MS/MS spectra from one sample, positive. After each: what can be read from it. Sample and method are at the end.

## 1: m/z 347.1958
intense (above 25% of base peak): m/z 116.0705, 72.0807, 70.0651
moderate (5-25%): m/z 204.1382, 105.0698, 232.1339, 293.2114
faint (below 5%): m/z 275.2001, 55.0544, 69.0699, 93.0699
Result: Peaks explained: 204.1382 C13H18NO+, 116.0705 C5H10NO2+, 72.0807 C4H10N+, 70.0651 C4H8N+. C19H27N2O4+; most likely C19H26N2O4 as [M+H]+. No structure assigned. Confidence 0.99. tR 5.4 min.
Chance of each structure for C19H26N2O4 [M+H]+: CC(C)C(NC(=O)CCc1ccccc1)C(=O)N1CCCC1C(=O)O 46%; something else 54%

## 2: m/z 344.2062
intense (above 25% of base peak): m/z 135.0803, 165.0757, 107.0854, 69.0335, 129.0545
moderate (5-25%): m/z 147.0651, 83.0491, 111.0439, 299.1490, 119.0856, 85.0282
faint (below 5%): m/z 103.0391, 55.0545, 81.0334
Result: Best ion formula, uncertain: C17H30NO6+. Confidence 0.64. tR 4.5 min.

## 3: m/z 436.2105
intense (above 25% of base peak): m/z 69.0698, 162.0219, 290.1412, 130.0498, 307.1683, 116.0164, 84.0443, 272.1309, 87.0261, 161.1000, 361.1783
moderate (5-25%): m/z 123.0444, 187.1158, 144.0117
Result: C18H34N3O7S+; most likely C18H33N3O7S as [M+H]+. No structure assigned. Class: Carboxylic acids and derivatives. Confidence 0.96. tR 4.5 min.

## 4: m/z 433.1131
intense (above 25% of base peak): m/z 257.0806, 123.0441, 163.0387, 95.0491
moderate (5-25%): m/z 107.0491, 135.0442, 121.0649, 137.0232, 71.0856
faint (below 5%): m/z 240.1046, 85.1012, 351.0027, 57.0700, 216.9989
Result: Assigned ions: 257.0806 C15H13O4+, 163.0387 C9H7O3+, 123.0441 C7H7O2+, 95.0491 C6H7O+. Ion formula C21H21O10+; adduct and structure open. Confidence 1.00. tR 4.0 min.

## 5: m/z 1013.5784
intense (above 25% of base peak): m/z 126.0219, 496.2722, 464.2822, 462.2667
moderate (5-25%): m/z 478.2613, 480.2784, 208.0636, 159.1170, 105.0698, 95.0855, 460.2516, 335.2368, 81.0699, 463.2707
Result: Ion formula C52H89N2O13S2+; adduct and structure open. Another ion of the same compound would help confirm this. Confidence 0.90. tR 5.4 min.

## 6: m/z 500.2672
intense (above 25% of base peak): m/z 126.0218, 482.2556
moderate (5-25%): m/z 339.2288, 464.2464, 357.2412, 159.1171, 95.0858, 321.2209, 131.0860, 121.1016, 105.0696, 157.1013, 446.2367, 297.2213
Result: Assigned ions: 482.2556 C25H40NO6S+, 126.0218 C2H8NO3S+. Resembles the [M+H-H2O]+ spectrum of taurohyocholic acid (CC(CCC(=O)NCCS(=O)(=O)O)C1CCC2C3C(O)C(O)C4CC(O)CCC4(C)C3CCC12C, m/z 498.2884); the precursor differs by +O -CH2. Ion formula C25H42NO7S+. The link is tentative. tR 4.8 min.

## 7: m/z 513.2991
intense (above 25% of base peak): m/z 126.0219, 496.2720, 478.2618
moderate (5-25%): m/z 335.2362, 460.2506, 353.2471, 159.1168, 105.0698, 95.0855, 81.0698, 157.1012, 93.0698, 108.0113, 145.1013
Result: Ion formula C26H45N2O6S+; adduct and structure open. Confidence 0.97. tR 5.2 min.

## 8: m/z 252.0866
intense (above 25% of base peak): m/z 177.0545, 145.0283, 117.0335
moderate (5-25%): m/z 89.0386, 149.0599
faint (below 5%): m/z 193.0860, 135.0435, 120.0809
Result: Ion formula C12H14NO5+; adduct and structure open. Confidence 0.99. tR 3.7 min.

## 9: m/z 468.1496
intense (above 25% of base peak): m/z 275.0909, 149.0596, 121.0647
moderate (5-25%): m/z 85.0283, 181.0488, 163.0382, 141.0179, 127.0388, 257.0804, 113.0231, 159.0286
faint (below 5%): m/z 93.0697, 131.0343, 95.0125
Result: C21H26NO11+; most likely C21H22O11 as [M+NH4]+. No structure assigned. Class: Stilbenes. Confidence 0.99. tR 4.6 min.

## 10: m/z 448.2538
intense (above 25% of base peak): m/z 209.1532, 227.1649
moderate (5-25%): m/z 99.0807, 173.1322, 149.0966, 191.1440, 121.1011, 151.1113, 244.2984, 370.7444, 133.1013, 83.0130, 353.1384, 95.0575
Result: Peaks explained: 227.1649 C13H23O3+, 209.1532 C13H21O2+, 99.0807 C6H11O+. C21H38NO9+; most likely C21H34O9 as [M+NH4]+. No structure assigned. Confidence 0.98. tR 4.1 min.

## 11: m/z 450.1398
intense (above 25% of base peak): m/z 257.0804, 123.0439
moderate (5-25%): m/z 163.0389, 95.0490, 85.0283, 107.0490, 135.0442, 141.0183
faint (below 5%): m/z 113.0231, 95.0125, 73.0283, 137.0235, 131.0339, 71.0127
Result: C21H24NO10+; most likely C21H20O10 as [M+NH4]+. No structure assigned. Confidence 0.99. tR 4.1 min.
Chance of each structure for C21H20O10 [M+NH4]+: O=C1c2ccc(O)cc2OCC1c1ccc(OC2OC(C(=O)O)C(O)C(O)C2O)cc1 (in silico) 18%; Dihydrodaidzein 7-O-glucuronide, O=C1c2ccc(OC3OC(C(=O)O)C(O)C(O)C3O)cc2OCC1c1ccc(O)cc1 11%; something else 71%

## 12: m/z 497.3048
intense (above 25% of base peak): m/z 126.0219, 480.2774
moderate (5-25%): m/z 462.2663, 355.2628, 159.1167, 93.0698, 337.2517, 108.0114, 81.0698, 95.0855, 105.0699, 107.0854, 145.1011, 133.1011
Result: Fragments: 480.2774 C26H42NO5S+, 462.2663 C26H40NO4S+, 355.2628 C24H35O2+, 126.0219 C2H8NO3S+. Ion formula C26H45N2O5S+; adduct and structure open. Confidence 0.98. tR 5.1 min.
Chance of each structure for C26H41NO5S [M+NH4]+: CC(CCC(=O)NCCS(=O)(=O)O)C1CCC2C3C=CC4CC(=O)CCC4(C)C3CCC12C (in silico) 10%; CC(CCC(=O)NCCS(=O)(=O)O)C1CCC2C3C(=O)CC4CC=CCC4(C)C3CCC12C (in silico) 4%; something else 86%

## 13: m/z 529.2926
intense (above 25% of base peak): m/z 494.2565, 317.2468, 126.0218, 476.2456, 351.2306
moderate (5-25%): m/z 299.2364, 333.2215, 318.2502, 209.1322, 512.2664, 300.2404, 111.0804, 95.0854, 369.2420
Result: C26H45N2O7S+; most likely C26H41NO7S as [M+NH4]+. No structure assigned. Confidence 0.99. tR 4.9 min.

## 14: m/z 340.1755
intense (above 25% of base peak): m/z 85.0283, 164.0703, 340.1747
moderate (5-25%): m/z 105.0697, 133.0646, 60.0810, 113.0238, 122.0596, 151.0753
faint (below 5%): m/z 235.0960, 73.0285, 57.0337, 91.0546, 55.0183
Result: Fragments: 164.0703 C9H10NO2+, 85.0283 C4H5O2+. Ion formula C17H26NO6+; adduct and structure open. Confidence 1.00. tR 3.7 min.

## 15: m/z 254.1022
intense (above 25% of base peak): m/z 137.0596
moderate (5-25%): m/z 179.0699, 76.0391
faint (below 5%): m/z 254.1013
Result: Main product ions: 179.0699 C10H11O3+, 137.0596 C8H9O2+, 76.0391 C2H6NO2+. C12H16NO5+; most likely C12H15NO5 as [M+H]+. No structure assigned. Confidence 0.98. tR 3.6 min.
Chance of each structure for C12H15NO5 [M+H]+: 2-[3-(4-hydroxy-3-methoxyphenyl)propanoylamino]acetic acid, COc1cc(CCC(=O)NCC(=O)O)ccc1O (in silico) 15%; something else 85%

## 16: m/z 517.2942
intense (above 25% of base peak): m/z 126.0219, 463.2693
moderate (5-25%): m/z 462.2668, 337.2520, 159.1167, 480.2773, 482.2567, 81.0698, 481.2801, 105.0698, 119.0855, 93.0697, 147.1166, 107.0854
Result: Ion formula C25H45N2O7S+; adduct and structure open. Another ion of the same compound would help confirm this. Confidence 0.92. tR 4.9 min.

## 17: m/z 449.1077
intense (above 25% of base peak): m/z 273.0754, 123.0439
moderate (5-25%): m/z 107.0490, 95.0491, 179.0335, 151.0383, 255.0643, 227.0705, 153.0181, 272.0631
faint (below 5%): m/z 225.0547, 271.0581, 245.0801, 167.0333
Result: Ion formula C21H21O11+; adduct and structure open. Confidence 0.99. tR 4.2 min.

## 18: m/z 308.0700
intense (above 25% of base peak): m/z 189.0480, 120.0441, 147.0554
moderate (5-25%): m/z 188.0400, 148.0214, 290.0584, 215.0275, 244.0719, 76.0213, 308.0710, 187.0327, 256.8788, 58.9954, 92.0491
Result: Fragment formulas: 290.0584 C13H12N3O3S+, 215.0275 C11H7N2OS+, 189.0480 C10H9N2S+, 148.0214 C8H6NS+, 147.0554 C8H7N2O+, 120.0441 C7H6NO+. Formula only (level 4): C13H13N3O4S, [M+H]+. tR 3.6 min.

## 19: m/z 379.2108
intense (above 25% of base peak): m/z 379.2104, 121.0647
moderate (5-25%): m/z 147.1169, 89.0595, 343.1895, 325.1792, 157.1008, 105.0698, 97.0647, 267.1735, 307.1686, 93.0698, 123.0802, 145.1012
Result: C21H31O6+; most likely C21H30O6 as [M+H]+. No structure assigned. Confidence 0.93. tR 4.6 min.
Chance of each structure for C21H30O6 [M+H]+: CC12CCC(=O)C=C1CCC1C2C(O)CC2(C)C1CCC2(O)C(=O)C(O)O 14%; 18-hydroxycortisol, CC12CCC(=O)C=C1CCC1C2C(O)CC2(CO)C1CCC2(O)C(=O)CO 8%; CC12CCC(=O)C=C1CC(O)C1C2C(O)CC2(C)C1CCC2(O)C(=O)CO 5%; CC12CCC(=O)C=C1CCC1C2C(O)CC23COC(O)(CO)C2(O)CCC13 5%; CC12CCC(=O)C=C1CCC1C2C(O)CC2(C)C(O)(C(=O)CO)CCC12O 4%; something else 64%

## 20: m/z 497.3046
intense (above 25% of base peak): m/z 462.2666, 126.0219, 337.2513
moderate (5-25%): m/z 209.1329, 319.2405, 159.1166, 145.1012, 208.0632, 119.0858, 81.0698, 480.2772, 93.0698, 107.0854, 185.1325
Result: Assigned ions: 462.2666 C26H40NO4S+, 209.1329 C16H17+, 126.0219 C2H8NO3S+. Ion formula C26H45N2O5S+; adduct and structure open. Class: Steroids and steroid derivatives. Confidence 0.98. tR 5.5 min.
Chance of each structure for C26H41NO5S [M+NH4]+: CC(CCC(=O)NCCS(=O)(=O)O)C1CCC2C3C=CC4CC(=O)CCC4(C)C3CCC12C (in silico) 10%; CC(CCC(=O)NCCS(=O)(=O)O)C1CCC2C3C(=O)CC4CC=CCC4(C)C3CCC12C (in silico) 4%; something else 86%

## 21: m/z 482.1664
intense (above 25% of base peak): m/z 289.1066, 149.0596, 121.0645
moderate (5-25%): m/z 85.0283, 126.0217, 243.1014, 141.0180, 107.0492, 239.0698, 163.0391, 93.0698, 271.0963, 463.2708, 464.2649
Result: C22H28NO11+; most likely C22H24O11 as [M+NH4]+. No structure assigned. Confidence 0.96. tR 4.8 min.

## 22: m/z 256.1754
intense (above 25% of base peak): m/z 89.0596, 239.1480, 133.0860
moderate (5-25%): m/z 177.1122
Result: Best structure, with high confidence: pentaethylene glycol, OCCOCCOCCOCCOCCO (C10H22O6, [M+NH4]+). Confidence 0.91. tR 3.3 min.
Chance of each structure for C10H22O6 [M+NH4]+: pentaethylene glycol, OCCOCCOCCOCCOCCO 91%; something else 9%

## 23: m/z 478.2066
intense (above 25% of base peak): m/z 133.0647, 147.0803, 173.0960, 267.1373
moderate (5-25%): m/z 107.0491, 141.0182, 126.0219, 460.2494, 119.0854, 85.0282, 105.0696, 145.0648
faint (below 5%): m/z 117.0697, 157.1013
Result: C24H32NO9+; most likely C24H28O9 as [M+NH4]+. No structure assigned. Confidence 0.97. tR 4.8 min.

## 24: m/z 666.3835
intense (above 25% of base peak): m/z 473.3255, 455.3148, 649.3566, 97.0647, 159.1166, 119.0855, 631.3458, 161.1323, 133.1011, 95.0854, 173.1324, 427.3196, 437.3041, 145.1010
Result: C35H56NO11+; most likely C35H52O11 as [M+NH4]+. No structure assigned. Confidence 0.96. tR 5.3 min.

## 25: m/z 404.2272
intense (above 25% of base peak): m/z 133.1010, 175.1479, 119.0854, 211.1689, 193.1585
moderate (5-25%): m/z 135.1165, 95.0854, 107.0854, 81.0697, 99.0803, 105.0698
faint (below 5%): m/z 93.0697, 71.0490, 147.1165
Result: C19H34NO8+; most likely C19H30O8 as [M+NH4]+. No structure assigned. Confidence 0.97. tR 4.6 min.

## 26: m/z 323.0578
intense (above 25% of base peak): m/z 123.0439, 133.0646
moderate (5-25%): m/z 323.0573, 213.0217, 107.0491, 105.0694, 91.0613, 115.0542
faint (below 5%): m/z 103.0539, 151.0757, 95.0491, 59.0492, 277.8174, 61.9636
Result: C15H15O6S+; most likely C15H14O6S as [M+H]+. No structure assigned. Confidence 0.96. tR 4.9 min.
Chance of each structure for C15H14O6S [M+H]+: O=S(=O)(O)Oc1ccc(C2COc3cc(O)ccc3C2)cc1 31%; something else 69%

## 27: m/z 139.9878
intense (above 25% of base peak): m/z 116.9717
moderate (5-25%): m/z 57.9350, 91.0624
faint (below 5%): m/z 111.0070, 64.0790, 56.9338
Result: Unassigned. tR 4.5 min.

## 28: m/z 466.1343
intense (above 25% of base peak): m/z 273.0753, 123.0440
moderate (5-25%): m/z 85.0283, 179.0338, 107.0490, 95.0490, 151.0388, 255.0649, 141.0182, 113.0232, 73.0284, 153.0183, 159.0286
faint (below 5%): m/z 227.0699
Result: C21H24NO11+; most likely C21H20O11 as [M+NH4]+. No structure assigned. Confidence 0.99. tR 4.3 min.

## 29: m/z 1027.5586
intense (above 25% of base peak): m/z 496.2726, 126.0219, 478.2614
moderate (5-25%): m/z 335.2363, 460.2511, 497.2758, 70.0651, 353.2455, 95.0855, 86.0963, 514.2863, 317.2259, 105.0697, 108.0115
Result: Fragments: 478.2614 C26H40NO5S+, 460.2511 C26H38NO4S+, 126.0219 C2H8NO3S+. Ion formula C52H87N2O14S2+; adduct and structure open. Confidence 0.97. tR 5.4 min.

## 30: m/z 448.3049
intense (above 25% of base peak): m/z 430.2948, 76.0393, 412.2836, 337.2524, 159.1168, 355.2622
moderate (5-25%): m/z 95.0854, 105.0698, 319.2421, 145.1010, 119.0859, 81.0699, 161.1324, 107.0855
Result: Ion formula C26H42NO5+; adduct and structure open. Confidence 1.00. tR 5.3 min.

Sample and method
Species: Mus musculus
Mass spectrometer: Q Exactive
Extract: 70% methanol
Material: gallbladder
Genotype: wild type
Study: BAAT knockout mouse metabolome
